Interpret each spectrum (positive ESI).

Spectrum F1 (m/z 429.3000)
411.289 100 C27H39O3+
429.305 61 precursor
393.278 41 C27H37O2+
145.101 24 C11H13+
107.086 22 C8H11+
159.117 22 C12H15+
119.085 22 C9H11+
157.101 18 C12H13+
121.101 17
299.199 17
285.187 16
133.101 16 C10H13+
93.070 16 C7H9+
109.102 14 C8H13+
267.172 14
143.086 14 C11H11+
105.070 13 C8H9+
171.116 13 C13H15+
199.148 13 C15H19+
129.069 13 C10H9+
227.238 11
163.148 11 C12H19+
211.148 11 C16H19+
135.117 11 C10H15+
147.117 11 C11H15+
95.086 11 C7H11+
163.111 10 C11H15O+
81.070 10 C6H9+
140.978 9
209.117 9 C12H17O3+
164.085 9
Interpretation: Ion formula C27H41O4+; adduct and structure open. Class: Steroids and steroid derivatives. (p = 0.98). Retention 279 s.
Candidates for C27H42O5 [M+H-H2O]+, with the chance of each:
  C#CCOC(=O)CCC(C)C1CCC2C3C(O)CC4CC(O)CCC4(C)C3CC(O)C12C (10%)
  none of these (90%)

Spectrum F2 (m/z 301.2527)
301.252 100 precursor
189.164 74 C14H21+
283.242 68 C21H31+
135.117 27 C10H15+
175.148 25 C13H19+
107.086 25 C8H11+
187.148 24 C14H19+
95.086 23 C7H11+
147.117 22 C11H15+
121.101 21
81.070 21 C6H9+
161.133 21 C12H17+
133.101 19 C10H13+
119.086 17 C9H11+
109.101 16 C8H13+
159.117 16 C12H15+
149.133 16 C11H17+
145.102 15 C11H13+
173.133 14 C13H17+
105.070 12 C8H9+
93.070 12 C7H9+
163.148 12 C12H19+
201.164 11 C15H21+
123.116 8 C9H15+
227.179 8 C17H23+
241.195 8 C18H25+
131.085 7 C10H11+
213.164 7 C16H21+
69.070 6 C5H9+
67.055 5 C5H7+
199.148 5 C15H19+
79.054 5 C6H7+
83.086 5 C6H11+
205.158 4 C14H21O+
97.065 4 C6H9O+
151.112 4 C10H15O+
Interpretation: Level 3: related to the [M+H-H2O]+ ion of Androsterone, CC12CCC3C(CCC4CC(O)CCC43C)C1CCC2=O, with +C2H4 (+28.0313 Da). That gives C21H33O+. Retention 284 s.

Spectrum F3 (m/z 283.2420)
283.242 100 precursor
135.117 12 C10H15+
173.133 11 C13H17+
201.163 10 C15H21+
149.132 9 C11H17+
95.086 9 C7H11+
187.148 8 C14H19+
159.117 8 C12H15+
147.117 7 C11H15+
109.101 7 C8H13+
227.180 6 C17H23+
145.101 6 C11H13+
81.070 6 C6H9+
213.164 6 C16H21+
107.086 6 C8H11+
121.101 6
133.101 6 C10H13+
161.132 5 C12H17+
175.148 5 C13H19+
119.085 5 C9H11+
185.133 4 C14H17+
83.086 4 C6H11+
105.070 3 C8H9+
189.164 3 C14H21+
93.070 3 C7H9+
123.117 3 C9H15+
163.148 3 C12H19+
131.085 3 C10H11+
255.210 2 C19H27+
199.149 2 C15H19+
67.055 2 C5H7+
171.117 2 C13H15+
91.054 2 C7H7+
55.055 1 C4H7+
Interpretation: Ion formula C21H31+; adduct and structure open. (p = 0.95). Retention 284 s.
Candidates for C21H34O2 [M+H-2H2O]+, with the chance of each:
  C=CC1CCC2C3C(O)CC4CC(O)CCC4(C)C3CCC12C (16%)
  C=CC1CCC2C3CCC4CC(O)CCC4(C)C3CC(O)C12C (9%)
  none of these (75%)

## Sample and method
Source given for the study: environmental samples
Acquired on: Q Exactive
Study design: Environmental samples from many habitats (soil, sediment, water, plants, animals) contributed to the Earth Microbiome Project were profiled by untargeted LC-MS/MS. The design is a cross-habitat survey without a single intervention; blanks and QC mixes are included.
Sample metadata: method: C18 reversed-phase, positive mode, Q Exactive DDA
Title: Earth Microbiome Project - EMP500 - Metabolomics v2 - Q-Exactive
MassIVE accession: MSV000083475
